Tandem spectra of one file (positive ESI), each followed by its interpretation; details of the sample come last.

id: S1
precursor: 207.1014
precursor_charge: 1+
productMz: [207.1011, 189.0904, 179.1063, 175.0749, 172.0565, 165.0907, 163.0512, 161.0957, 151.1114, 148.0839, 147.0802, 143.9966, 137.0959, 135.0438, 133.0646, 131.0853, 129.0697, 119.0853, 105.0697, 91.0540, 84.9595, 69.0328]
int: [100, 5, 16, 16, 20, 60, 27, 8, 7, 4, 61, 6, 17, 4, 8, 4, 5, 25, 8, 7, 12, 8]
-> Composition C12H15O3+; not identified further. tR 3.7 min.
Assigned peaks: m/z 207.1011 precursor | m/z 189.0904 C12H13O2+ (H2O lost) | m/z 179.1063 C11H15O2+ (CO lost) | m/z 175.0749 C11H11O2+ (CH4O lost) | m/z 165.0907 C10H13O2+ (C2H2O lost) | m/z 161.0957 C11H13O+ (CH2O2 lost) | m/z 151.1114 C10H15O+ (C2O2 lost) | m/z 147.0802 C10H11O+ (C2H4O2 lost) | m/z 137.0959 C9H13O+ (C3H2O2 lost) | m/z 135.0438 C8H7O2+ (C4H8O lost) | m/z 133.0646 C9H9O+ (C3H6O2 lost) | m/z 131.0853 C10H11+ (C2H4O3 lost) | m/z 129.0697 C10H9+ (C2H6O3 lost) | m/z 119.0853 C9H11+ (C3H4O3 lost) | m/z 105.0697 C8H9+ (C4H6O3 lost) | m/z 91.0540 C7H7+ (C5H8O3 lost) | m/z 69.0328 C4H5O+ (C8H10O2 lost)

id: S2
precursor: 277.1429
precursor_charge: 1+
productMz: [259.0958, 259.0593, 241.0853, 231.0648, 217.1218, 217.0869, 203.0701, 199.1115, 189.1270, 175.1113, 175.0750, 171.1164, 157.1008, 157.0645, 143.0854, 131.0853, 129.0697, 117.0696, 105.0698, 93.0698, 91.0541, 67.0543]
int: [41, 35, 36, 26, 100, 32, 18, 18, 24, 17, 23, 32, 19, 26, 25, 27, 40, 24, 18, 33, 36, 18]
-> Composition C16H21O4+; not identified further. tR 3.7 min.
Assigned peaks: m/z 217.1218 C14H17O2+ (C2H4O2 lost) | m/z 203.0701 C12H11O3+ (C4H10O lost) | m/z 199.1115 C14H15O+ (C2H6O3 lost) | m/z 189.1270 C13H17O+ (C3H4O3 lost) | m/z 175.1113 C12H15O+ (C4H6O3 lost) | m/z 175.0750 C11H11O2+ (C5H10O2 lost) | m/z 171.1164 C13H15+ (C3H6O4 lost) | m/z 157.1008 C12H13+ (C4H8O4 lost) | m/z 157.0645 C11H9O+ (C5H12O3 lost) | m/z 143.0854 C11H11+ (C5H10O4 lost) | m/z 131.0853 C10H11+ (C6H10O4 lost) | m/z 129.0697 C10H9+ (C6H12O4 lost) | m/z 117.0696 C9H9+ (C7H12O4 lost) | m/z 105.0698 C8H9+ (C8H12O4 lost) | m/z 93.0698 C7H9+ (C9H12O4 lost) | m/z 91.0541 C7H7+ (C9H14O4 lost) | m/z 67.0543 C5H7+

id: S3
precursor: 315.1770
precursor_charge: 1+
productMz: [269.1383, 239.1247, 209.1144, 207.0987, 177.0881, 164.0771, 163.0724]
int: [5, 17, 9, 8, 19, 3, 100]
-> Composition C12H23N6O4+; not identified further. Another ion of the same compound would help confirm this. tR 3.8 min.
Assigned peaks: m/z 239.1247 C9H15N6O2+ (C3H8O2 lost) | m/z 209.1144 C8H13N6O+ (C4H10O3 lost) | m/z 163.0724 C6H7N6+ (C6H16O4 lost)

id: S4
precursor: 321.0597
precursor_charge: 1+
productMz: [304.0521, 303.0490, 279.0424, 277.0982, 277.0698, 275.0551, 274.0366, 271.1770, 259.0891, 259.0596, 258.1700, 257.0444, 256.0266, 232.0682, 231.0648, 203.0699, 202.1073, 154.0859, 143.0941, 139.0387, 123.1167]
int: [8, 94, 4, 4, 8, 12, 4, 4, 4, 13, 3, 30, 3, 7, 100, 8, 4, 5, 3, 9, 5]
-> Likely formula C15H12O8 ([M+H]+, ion C15H13O8+). Class: Benzene and substituted derivatives. tR 3.7 min.
Possible structures for C15H12O8 [M+H]+ (probability): alternarian acid, COc1cc(O)c(C(=O)O)c(-c2c(C)cc(C(=O)O)oc2=O)c1: 30% | Alternatain B, COc1cc(O)c(C(=O)O)c(-c2cc(=O)oc(C(=O)O)c2C)c1: 7% | COc1cc(O)c(C(=O)O)c(-c2c(C)cc(=O)oc2C(=O)O)c1: 4% | COc1cc(O)cc(-c2c(C)cc(C(=O)O)oc2=O)c1C(=O)O: 4% | COc1cc(O)c2c(=O)oc(C(=O)O)c(C(C)=CC(=O)O)c2c1: 3% | other: 52%
Assigned peaks: m/z 303.0490 C15H11O7+ (H2O lost) | m/z 277.0698 C14H13O6+ (CO2 lost) | m/z 275.0551 C14H11O6+ (CH2O2 lost) | m/z 259.0596 C14H11O5+ (CH2O3 lost) | m/z 257.0444 C14H9O5+ (CH2O2 + H2O lost) | m/z 231.0648 C13H11O4+ (C2H2O4 lost) | m/z 203.0699 C12H11O3+ (C3H2O5 lost) | m/z 139.0387 C7H7O3+ (C8H6O5 lost)

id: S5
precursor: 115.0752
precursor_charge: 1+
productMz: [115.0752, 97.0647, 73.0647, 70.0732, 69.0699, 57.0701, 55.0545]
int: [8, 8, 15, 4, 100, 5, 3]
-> Likely formula C6H10O2 ([M+H]+, ion C6H11O2+). Class: Lactones. tR 3.8 min.
Possible structures for C6H10O2 [M+H]+ (probability): Caprolactone, O=C1CCCCCO1: 16% | 5-Hexanolide, CC1CCCC(=O)O1: 5% | Gamma-Caprolactone, CCC1CCC(=O)O1: 4% | other: 75%
Assigned peaks: m/z 115.0752 precursor | m/z 97.0647 C6H9O+ (H2O lost) | m/z 73.0647 C4H9O+ (C2H2O lost) | m/z 69.0699 C5H9+ (CH2O2 lost) | m/z 57.0701 C4H9+ (C2H2O2 lost)

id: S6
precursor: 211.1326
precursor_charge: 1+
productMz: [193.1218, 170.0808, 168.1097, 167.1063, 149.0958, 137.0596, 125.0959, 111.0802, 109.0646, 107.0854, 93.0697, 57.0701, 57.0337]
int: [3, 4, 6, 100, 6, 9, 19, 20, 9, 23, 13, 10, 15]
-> Composition C12H19O3+; not identified further. tR 3.7 min.
Assigned peaks: m/z 167.1063 C10H15O2+ (C2H4O lost) | m/z 149.0958 C10H13O+ (C2H6O2 lost) | m/z 137.0596 C8H9O2+ (C4H10O lost) | m/z 125.0959 C8H13O+ (C4H6O2 lost) | m/z 111.0802 C7H11O+ (C5H8O2 lost) | m/z 109.0646 C7H9O+ (C5H10O2 lost) | m/z 107.0854 C8H11+ (C4H8O3 lost) | m/z 93.0697 C7H9+ (C5H10O3 lost) | m/z 57.0701 C4H9+ (C8H10O3 lost) | m/z 57.0337 C3H5O+ (C9H14O2 lost)

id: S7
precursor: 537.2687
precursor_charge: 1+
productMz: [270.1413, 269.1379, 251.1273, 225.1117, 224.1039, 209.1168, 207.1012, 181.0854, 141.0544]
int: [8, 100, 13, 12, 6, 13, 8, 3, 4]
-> Composition C28H41O10+; not identified further. Class: Pyrans. tR 3.6 min.
Assigned peaks: m/z 269.1379 C14H21O5+ | m/z 251.1273 C14H19O4+ | m/z 225.1117 C12H17O4+ | m/z 209.1168 C12H17O3+ | m/z 207.1012 C12H15O3+ | m/z 141.0544 C7H9O3+

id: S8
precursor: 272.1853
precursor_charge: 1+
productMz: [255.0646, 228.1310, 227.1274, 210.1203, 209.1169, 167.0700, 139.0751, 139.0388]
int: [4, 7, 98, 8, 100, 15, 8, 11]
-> Likely formula C14H22O4 ([M+NH4]+, ion C14H26NO4+). tR 3.6 min.
Assigned peaks: m/z 227.1274 C12H19O4+ (C2H7N lost) | m/z 209.1169 C12H17O3+ (C2H9NO lost) | m/z 139.0751 C8H11O2+ (C6H15NO2 lost) | m/z 139.0388 C7H7O3+ (C7H19NO lost)

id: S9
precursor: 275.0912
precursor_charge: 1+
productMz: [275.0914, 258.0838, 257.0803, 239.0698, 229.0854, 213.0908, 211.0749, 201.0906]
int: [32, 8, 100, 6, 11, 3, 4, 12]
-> Composition C15H15O5+; not identified further. Class: Benzopyrans. tR 3.9 min.
Assigned peaks: m/z 275.0914 precursor | m/z 257.0803 C15H13O4+ (H2O lost) | m/z 239.0698 C15H11O3+ (2 H2O lost) | m/z 229.0854 C14H13O3+ (CH2O2 lost) | m/z 211.0749 C14H11O2+ (CH2O2 + H2O lost) | m/z 201.0906 C13H13O2+ (C2H2O3 lost)

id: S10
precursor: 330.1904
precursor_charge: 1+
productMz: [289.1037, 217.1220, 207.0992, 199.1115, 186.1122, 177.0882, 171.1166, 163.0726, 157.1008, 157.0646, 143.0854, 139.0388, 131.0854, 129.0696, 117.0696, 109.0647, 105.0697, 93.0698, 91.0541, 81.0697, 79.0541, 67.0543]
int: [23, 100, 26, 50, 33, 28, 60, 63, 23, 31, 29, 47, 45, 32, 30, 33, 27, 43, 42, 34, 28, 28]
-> Composition C16H28NO6+; not identified further. tR 3.7 min.
Assigned peaks: m/z 217.1220 C14H17O2+ (C2H11NO4 lost) | m/z 199.1115 C14H15O+ (C2H13NO5 lost) | m/z 186.1122 C9H16NO3+ (C7H12O3 lost) | m/z 171.1166 C13H15+ (C3H13NO6 lost) | m/z 157.1008 C12H13+ (C4H15NO6 lost) | m/z 157.0646 C11H9O+ (C5H19NO5 lost) | m/z 143.0854 C11H11+ (C5H17NO6 lost) | m/z 139.0388 C7H7O3+ (C9H21NO3 lost) | m/z 131.0854 C10H11+ (C6H17NO6 lost) | m/z 129.0696 C10H9+ | m/z 117.0696 C9H9+ | m/z 109.0647 C7H9O+ | m/z 105.0697 C8H9+ | m/z 93.0698 C7H9+ | m/z 91.0541 C7H7+ | m/z 81.0697 C6H9+ | m/z 79.0541 C6H7+ | m/z 67.0543 C5H7+

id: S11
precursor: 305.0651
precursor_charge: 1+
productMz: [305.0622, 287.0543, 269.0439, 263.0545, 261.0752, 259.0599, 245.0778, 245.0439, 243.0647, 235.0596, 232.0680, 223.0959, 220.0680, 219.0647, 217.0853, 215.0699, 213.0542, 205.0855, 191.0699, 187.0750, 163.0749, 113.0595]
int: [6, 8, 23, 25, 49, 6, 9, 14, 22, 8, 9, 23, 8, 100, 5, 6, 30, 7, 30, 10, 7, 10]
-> Composition C15H13O7+; not identified further. tR 3.6 min.
Assigned peaks: m/z 305.0622 precursor | m/z 287.0543 C15H11O6+ (H2O lost) | m/z 269.0439 C15H9O5+ (2 H2O lost) | m/z 263.0545 C13H11O6+ (C2H2O lost) | m/z 261.0752 C14H13O5+ (CO2 lost) | m/z 259.0599 C14H11O5+ (CH2O2 lost) | m/z 245.0439 C13H9O5+ (C2H4O2 lost) | m/z 243.0647 C14H11O4+ (CH2O3 lost) | m/z 235.0596 C12H11O5+ (C3H2O2 lost) | m/z 219.0647 C12H11O4+ (C3H2O3 lost) | m/z 217.0853 C13H13O3+ (C2O4 lost) | m/z 215.0699 C13H11O3+ (C2H2O4 lost) | m/z 213.0542 C13H9O3+ (C2H4O4 lost) | m/z 205.0855 C12H13O3+ (C3O4 lost) | m/z 191.0699 C11H11O3+ (C4H2O4 lost) | m/z 187.0750 C12H11O2+ (C3H2O5 lost)

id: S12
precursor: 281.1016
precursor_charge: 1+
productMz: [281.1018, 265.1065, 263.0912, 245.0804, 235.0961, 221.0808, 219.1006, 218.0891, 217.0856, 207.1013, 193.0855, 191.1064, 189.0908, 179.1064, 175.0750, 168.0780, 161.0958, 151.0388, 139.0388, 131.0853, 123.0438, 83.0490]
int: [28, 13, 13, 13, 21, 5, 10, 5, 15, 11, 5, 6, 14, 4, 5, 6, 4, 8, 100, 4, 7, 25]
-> Likely formula C14H16O6 ([M+H]+, ion C14H17O6+). tR 3.6 min.
Assigned peaks: m/z 281.1018 precursor | m/z 263.0912 C14H15O5+ (H2O lost) | m/z 245.0804 C14H13O4+ (2 H2O lost) | m/z 235.0961 C13H15O4+ (CH2O2 lost) | m/z 221.0808 C12H13O4+ (C2H4O2 lost) | m/z 219.1006 C13H15O3+ (CH2O3 lost) | m/z 217.0856 C13H13O3+ (CH2O2 + H2O lost) | m/z 207.1013 C12H15O3+ (C2H2O3 lost) | m/z 193.0855 C11H13O3+ (C3H4O3 lost) | m/z 191.1064 C12H15O2+ (C2H2O4 lost) | m/z 189.0908 C12H13O2+ (C2H4O4 lost) | m/z 175.0750 C11H11O2+ (C3H6O4 lost) | m/z 161.0958 C11H13O+ (C3H4O5 lost) | m/z 151.0388 C8H7O3+ (C6H10O3 lost) | m/z 139.0388 C7H7O3+ (C7H10O3 lost) | m/z 131.0853 C10H11+ (C4H6O6 lost) | m/z 123.0438 C7H7O2+ (C7H10O4 lost) | m/z 83.0490 C5H7O+ (C9H10O5 lost)

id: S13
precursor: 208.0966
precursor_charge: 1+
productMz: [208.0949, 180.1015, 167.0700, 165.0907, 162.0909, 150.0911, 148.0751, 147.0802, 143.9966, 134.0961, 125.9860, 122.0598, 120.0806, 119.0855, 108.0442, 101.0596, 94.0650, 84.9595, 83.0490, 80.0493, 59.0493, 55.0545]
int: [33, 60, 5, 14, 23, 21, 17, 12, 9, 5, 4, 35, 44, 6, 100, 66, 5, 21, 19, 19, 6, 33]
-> Composition C11H14NO3+; not identified further. tR 3.7 min.
Possible structures (probability): 5-[2-formyl-5-(hydroxymethyl)pyrrol-1-yl]pentanoic acid, O=Cc1ccc(CO)n1CCCCC(=O)O as [M+H-H2O]+ (in silico): 6% | CC(C)C1C(=O)OCc2ccc(C=O)n21 as [M+H]+: 6% | CC(CC(=O)O)Cn1c(C=O)ccc1CO as [M+H-H2O]+ (in silico): 3% | other: 85%
Assigned peaks: m/z 208.0949 precursor | m/z 180.1015 C10H14NO2+ (CO lost) | m/z 167.0700 C9H11O3+ (C2H3N lost) | m/z 165.0907 C10H13O2+ (HNCO lost) | m/z 162.0909 C10H12NO+ (CH2O2 lost) | m/z 150.0911 C9H12NO+ (C2H2O2 lost) | m/z 148.0751 C9H10NO+ (C2H4O2 lost) | m/z 147.0802 C10H11O+ (CH3NO2 lost) | m/z 134.0961 C9H12N+ (C2H2O3 lost) | m/z 122.0598 C7H8NO+ (C4H6O2 lost) | m/z 120.0806 C8H10N+ (C3H4O3 lost) | m/z 119.0855 C9H11+ (C2H3NO3 lost) | m/z 108.0442 C6H6NO+ (C5H8O2 lost) | m/z 101.0596 C5H9O2+ (C6H5NO lost) | m/z 94.0650 C6H8N+ (C5H6O3 lost) | m/z 83.0490 C5H7O+ (C6H7NO2 lost) | m/z 80.0493 C5H6N+ (C6H8O3 lost) | m/z 59.0493 C3H7O+ (C8H7NO2 lost) | m/z 55.0545 C4H7+ (C7H7NO3 lost)

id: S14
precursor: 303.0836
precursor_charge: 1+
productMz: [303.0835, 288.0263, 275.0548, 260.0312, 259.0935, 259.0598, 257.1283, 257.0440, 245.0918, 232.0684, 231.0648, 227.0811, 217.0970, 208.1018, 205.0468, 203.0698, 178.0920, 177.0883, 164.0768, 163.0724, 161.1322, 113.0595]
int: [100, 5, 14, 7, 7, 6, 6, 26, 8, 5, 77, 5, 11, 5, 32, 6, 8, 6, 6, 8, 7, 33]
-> Likely formula C14H16O6 ([M+Na]+, ion C14H16NaO6+). tR 3.8 min.
Assigned peaks: m/z 303.0835 precursor | m/z 259.0935 C13H16NaO4+ (CO2 lost) | m/z 231.0648 C13H11O4+ (CH5NaO2 lost) | m/z 205.0468 C9H10NaO4+ (C5H6O2 lost) | m/z 203.0698 C12H11O3+ (C2H5NaO3 lost) | m/z 163.0724 C8H12NaO2+ (C6H4O4 lost) | m/z 113.0595 C6H9O2+ (C8H7NaO4 lost)

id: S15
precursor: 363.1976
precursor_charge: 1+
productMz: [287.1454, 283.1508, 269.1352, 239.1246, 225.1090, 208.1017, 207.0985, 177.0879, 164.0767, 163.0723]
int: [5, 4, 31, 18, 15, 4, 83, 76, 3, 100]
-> Likely formula C13H26N6O6 ([M+H]+, ion C13H27N6O6+). Class: Organonitrogen compounds. tR 3.8 min.
Possible structures for C13H26N6O6 [M+H]+ (probability): COCN(CO)c1nc(N(CO)COC)nc(N(COC)COC)n1: 46% | COCN(COC)c1nc(N(CO)CO)nc(N(COC)COC)n1: 23% | other: 31%
Assigned peaks: m/z 287.1454 C10H19N6O4+ (C3H8O2 lost) | m/z 269.1352 C10H17N6O3+ (C3H10O3 lost) | m/z 177.0879 C7H9N6+ (C6H18O6 lost) | m/z 163.0723 C6H7N6+

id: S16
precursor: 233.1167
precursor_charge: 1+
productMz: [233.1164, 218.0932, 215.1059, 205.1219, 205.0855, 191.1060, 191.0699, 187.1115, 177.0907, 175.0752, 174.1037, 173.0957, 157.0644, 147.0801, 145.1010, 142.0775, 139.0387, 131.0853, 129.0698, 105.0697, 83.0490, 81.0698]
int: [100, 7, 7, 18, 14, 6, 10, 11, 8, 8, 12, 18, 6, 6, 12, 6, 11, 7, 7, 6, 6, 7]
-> Composition C14H17O3+; not identified further. tR 3.7 min.
Assigned peaks: m/z 233.1164 precursor | m/z 218.0932 C13H14O3+• | m/z 215.1059 C14H15O2+ (H2O lost) | m/z 205.1219 C13H17O2+ (CO lost) | m/z 205.0855 C12H13O3+ (C2H4 lost) | m/z 191.1060 C12H15O2+ (C2H2O lost) | m/z 191.0699 C11H11O3+ (C3H6 lost) | m/z 187.1115 C13H15O+ (CH2O2 lost) | m/z 177.0907 C11H13O2+ (C3H4O lost) | m/z 175.0752 C11H11O2+ (C3H6O lost) | m/z 174.1037 C12H14O+• | m/z 173.0957 C12H13O+ (C2H4O2 lost) | m/z 157.0644 C11H9O+ (C3H8O2 lost) | m/z 147.0801 C10H11O+ (C4H6O2 lost) | m/z 145.1010 C11H13+ (C3H4O3 lost) | m/z 142.0775 C11H10+• | m/z 139.0387 C7H7O3+ (C7H10 lost) | m/z 131.0853 C10H11+ (C4H6O3 lost) | m/z 129.0698 C10H9+ (C4H8O3 lost) | m/z 105.0697 C8H9+ (C6H8O3 lost) | m/z 83.0490 C5H7O+ (C9H10O2 lost) | m/z 81.0698 C6H9+ (C8H8O3 lost)

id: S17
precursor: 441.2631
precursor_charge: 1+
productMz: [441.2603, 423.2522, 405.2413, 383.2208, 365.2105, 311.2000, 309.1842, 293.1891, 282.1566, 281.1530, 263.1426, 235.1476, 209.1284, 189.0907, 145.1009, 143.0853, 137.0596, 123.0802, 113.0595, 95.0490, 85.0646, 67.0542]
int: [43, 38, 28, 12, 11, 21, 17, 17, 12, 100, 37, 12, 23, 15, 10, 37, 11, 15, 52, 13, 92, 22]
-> Composition C27H37O5+; not identified further. tR 3.9 min.
Assigned peaks: m/z 441.2603 precursor | m/z 423.2522 C27H35O4+ (H2O lost) | m/z 405.2413 C27H33O3+ (2 H2O lost) | m/z 383.2208 C24H31O4+ (C3H6O lost) | m/z 365.2105 C24H29O3+ (C3H8O2 lost) | m/z 311.2000 C21H27O2+ (C6H10O3 lost) | m/z 309.1842 C21H25O2+ (C6H12O3 lost) | m/z 293.1891 C21H25O+ (C6H12O4 lost) | m/z 281.1530 C19H21O2+ (C8H16O3 lost) | m/z 263.1426 C19H19O+ (C8H18O4 lost) | m/z 235.1476 C18H19+ | m/z 189.0907 C12H13O2+ | m/z 145.1009 C11H13+ | m/z 143.0853 C11H11+ | m/z 137.0596 C8H9O2+ | m/z 123.0802 C8H11O+ | m/z 113.0595 C6H9O2+ | m/z 95.0490 C6H7O+ | m/z 85.0646 C5H9O+ | m/z 67.0542 C5H7+

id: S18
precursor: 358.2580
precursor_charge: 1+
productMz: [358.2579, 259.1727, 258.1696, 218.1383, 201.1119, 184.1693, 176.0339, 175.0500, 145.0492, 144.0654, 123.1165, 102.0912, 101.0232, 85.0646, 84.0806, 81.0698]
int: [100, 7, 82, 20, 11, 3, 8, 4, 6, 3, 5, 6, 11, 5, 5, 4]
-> Likely formula C19H35NO5 ([M+H]+, ion C19H36NO5+). tR 3.8 min.
Possible structures for C19H35NO5 [M+H]+ (probability): CCCCOC(=O)CCC(=O)OCCN1C(C)(C)CC(O)CC1(C)C (in silico): 20% | CC(C)COC(=O)CCC(=O)OCCN1C(C)(C)CC(O)CC1(C)C (in silico): 3% | other: 77%
Assigned peaks: m/z 358.2579 precursor | m/z 258.1696 C13H24NO4+ (C6H12O lost) | m/z 218.1383 C10H20NO4+ (C9H16O lost) | m/z 201.1119 C10H17O4+ (C9H19NO lost) | m/z 184.1693 C11H22NO+ (C8H14O4 lost) | m/z 145.0492 C6H9O4+ | m/z 144.0654 C6H10NO3+ | m/z 123.1165 C9H15+ | m/z 102.0912 C5H12NO+ | m/z 101.0232 C4H5O3+ | m/z 85.0646 C5H9O+ | m/z 84.0806 C5H10N+ | m/z 81.0698 C6H9+

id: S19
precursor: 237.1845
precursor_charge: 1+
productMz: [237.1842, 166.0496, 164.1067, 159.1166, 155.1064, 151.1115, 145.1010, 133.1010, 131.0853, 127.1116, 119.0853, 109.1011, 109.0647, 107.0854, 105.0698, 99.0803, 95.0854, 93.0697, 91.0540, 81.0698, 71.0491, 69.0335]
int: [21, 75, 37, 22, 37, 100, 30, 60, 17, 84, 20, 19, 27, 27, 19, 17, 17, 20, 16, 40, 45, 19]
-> Composition C15H25O2+; not identified further. tR 3.7 min.
Assigned peaks: m/z 237.1842 precursor | m/z 159.1166 C12H15+ (C3H10O2 lost) | m/z 155.1064 C9H15O2+ (C6H10 lost) | m/z 151.1115 C10H15O+ (C5H10O lost) | m/z 133.1010 C10H13+ (C5H12O2 lost) | m/z 127.1116 C8H15O+ (C7H10O lost) | m/z 119.0853 C9H11+ (C6H14O2 lost) | m/z 109.1011 C8H13+ (C7H12O2 lost) | m/z 109.0647 C7H9O+ (C8H16O lost) | m/z 107.0854 C8H11+ (C7H14O2 lost) | m/z 105.0698 C8H9+ (C7H16O2 lost) | m/z 99.0803 C6H11O+ (C9H14O lost) | m/z 95.0854 C7H11+ (C8H14O2 lost) | m/z 93.0697 C7H9+ (C8H16O2 lost) | m/z 91.0540 C7H7+ (C8H18O2 lost) | m/z 81.0698 C6H9+ (C9H16O2 lost) | m/z 71.0491 C4H7O+ (C11H18O lost) | m/z 69.0335 C4H5O+ (C11H20O lost)

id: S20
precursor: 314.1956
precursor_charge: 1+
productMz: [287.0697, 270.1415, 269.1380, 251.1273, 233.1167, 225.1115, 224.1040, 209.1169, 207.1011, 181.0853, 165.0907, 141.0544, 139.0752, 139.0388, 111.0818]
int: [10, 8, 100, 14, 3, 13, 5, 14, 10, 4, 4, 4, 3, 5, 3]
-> Composition C16H28NO5+; not identified further. tR 3.7 min.
Assigned peaks: m/z 269.1380 C14H21O5+ (C2H7N lost) | m/z 251.1273 C14H19O4+ (C2H9NO lost) | m/z 225.1115 C12H17O4+ (C4H11NO lost) | m/z 209.1169 C12H17O3+ (C4H11NO2 lost) | m/z 181.0853 C10H13O3+ (C6H15NO2 lost) | m/z 165.0907 C10H13O2+ (C6H15NO3 lost) | m/z 141.0544 C7H9O3+ (C9H19NO2 lost) | m/z 139.0388 C7H7O3+ (C9H21NO2 lost)

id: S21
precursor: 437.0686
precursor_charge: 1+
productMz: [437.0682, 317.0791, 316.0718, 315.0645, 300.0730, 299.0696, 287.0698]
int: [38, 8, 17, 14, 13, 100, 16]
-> No confident match or formula. tR 3.7 min.

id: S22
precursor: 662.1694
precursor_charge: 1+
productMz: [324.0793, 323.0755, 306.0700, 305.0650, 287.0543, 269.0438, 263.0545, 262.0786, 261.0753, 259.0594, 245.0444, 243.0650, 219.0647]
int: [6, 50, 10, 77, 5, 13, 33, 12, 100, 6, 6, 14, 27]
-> Unassigned. tR 3.6 min.

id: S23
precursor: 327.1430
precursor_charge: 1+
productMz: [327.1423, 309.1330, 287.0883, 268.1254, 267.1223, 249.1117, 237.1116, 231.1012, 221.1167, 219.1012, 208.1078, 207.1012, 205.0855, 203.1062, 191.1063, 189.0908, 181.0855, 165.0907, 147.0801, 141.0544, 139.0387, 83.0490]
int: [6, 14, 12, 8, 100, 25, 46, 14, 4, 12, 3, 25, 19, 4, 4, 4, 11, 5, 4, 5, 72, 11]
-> Likely formula C16H22O7 ([M+H]+, ion C16H23O7+). tR 3.7 min.
Assigned peaks: m/z 327.1423 precursor | m/z 309.1330 C16H21O6+ (H2O lost) | m/z 267.1223 C14H19O5+ (C2H4O2 lost) | m/z 249.1117 C14H17O4+ (C2H6O3 lost) | m/z 237.1116 C13H17O4+ (C3H6O3 lost) | m/z 231.1012 C14H15O3+ (C2H8O4 lost) | m/z 219.1012 C13H15O3+ (C3H8O4 lost) | m/z 207.1012 C12H15O3+ (C4H8O4 lost) | m/z 205.0855 C12H13O3+ (C4H10O4 lost) | m/z 189.0908 C12H13O2+ (C4H10O5 lost) | m/z 181.0855 C10H13O3+ (C6H10O4 lost) | m/z 165.0907 C10H13O2+ (C6H10O5 lost) | m/z 141.0544 C7H9O3+ (C9H14O4 lost) | m/z 139.0387 C7H7O3+ (C9H16O4 lost) | m/z 83.0490 C5H7O+

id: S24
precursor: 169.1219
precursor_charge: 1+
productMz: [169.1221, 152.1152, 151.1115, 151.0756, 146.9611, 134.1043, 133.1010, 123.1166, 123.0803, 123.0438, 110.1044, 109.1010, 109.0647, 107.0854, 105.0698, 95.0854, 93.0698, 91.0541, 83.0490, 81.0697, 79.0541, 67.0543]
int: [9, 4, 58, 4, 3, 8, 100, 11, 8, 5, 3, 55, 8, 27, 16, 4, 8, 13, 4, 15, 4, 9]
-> Composition C10H17O2+; not identified further. Class: Lactones. tR 3.7 min.
Assigned peaks: m/z 169.1221 precursor | m/z 151.1115 C10H15O+ (H2O lost) | m/z 133.1010 C10H13+ (2 H2O lost) | m/z 123.1166 C9H15+ (CH2O2 lost) | m/z 123.0803 C8H11O+ (C2H6O lost) | m/z 109.1010 C8H13+ (C2H4O2 lost) | m/z 109.0647 C7H9O+ (C3H8O lost) | m/z 107.0854 C8H11+ (C2H6O2 lost) | m/z 105.0698 C8H9+ (C2H8O2 lost) | m/z 95.0854 C7H11+ (C3H6O2 lost) | m/z 93.0698 C7H9+ (C3H8O2 lost) | m/z 91.0541 C7H7+ (C3H10O2 lost) | m/z 83.0490 C5H7O+ (C5H10O lost) | m/z 81.0697 C6H9+ (C4H8O2 lost) | m/z 67.0543 C5H7+ (C5H10O2 lost)

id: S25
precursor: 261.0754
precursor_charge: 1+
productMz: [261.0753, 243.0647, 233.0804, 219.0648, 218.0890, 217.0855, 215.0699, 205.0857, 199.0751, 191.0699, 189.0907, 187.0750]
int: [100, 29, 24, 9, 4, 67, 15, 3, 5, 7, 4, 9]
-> Composition C14H13O5+; not identified further. tR 3.6 min.
Assigned peaks: m/z 261.0753 precursor | m/z 243.0647 C14H11O4+ (H2O lost) | m/z 233.0804 C13H13O4+ (CO lost) | m/z 219.0648 C12H11O4+ (C2H2O lost) | m/z 217.0855 C13H13O3+ (CO2 lost) | m/z 215.0699 C13H11O3+ (CH2O2 lost) | m/z 205.0857 C12H13O3+ (C2O2 lost) | m/z 199.0751 C13H11O2+ (CH2O3 lost) | m/z 191.0699 C11H11O3+ (C3H2O2 lost) | m/z 189.0907 C12H13O2+ (C2O3 lost) | m/z 187.0750 C12H11O2+ (C2H2O3 lost)

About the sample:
Source: Alternaria
Acquired on: Q Exactive
Sample: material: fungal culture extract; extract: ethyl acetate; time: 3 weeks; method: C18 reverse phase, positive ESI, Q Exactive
Title: Chemical and Genetic Fungal Diversity
Keywords: LCMS, ALTERNARIA
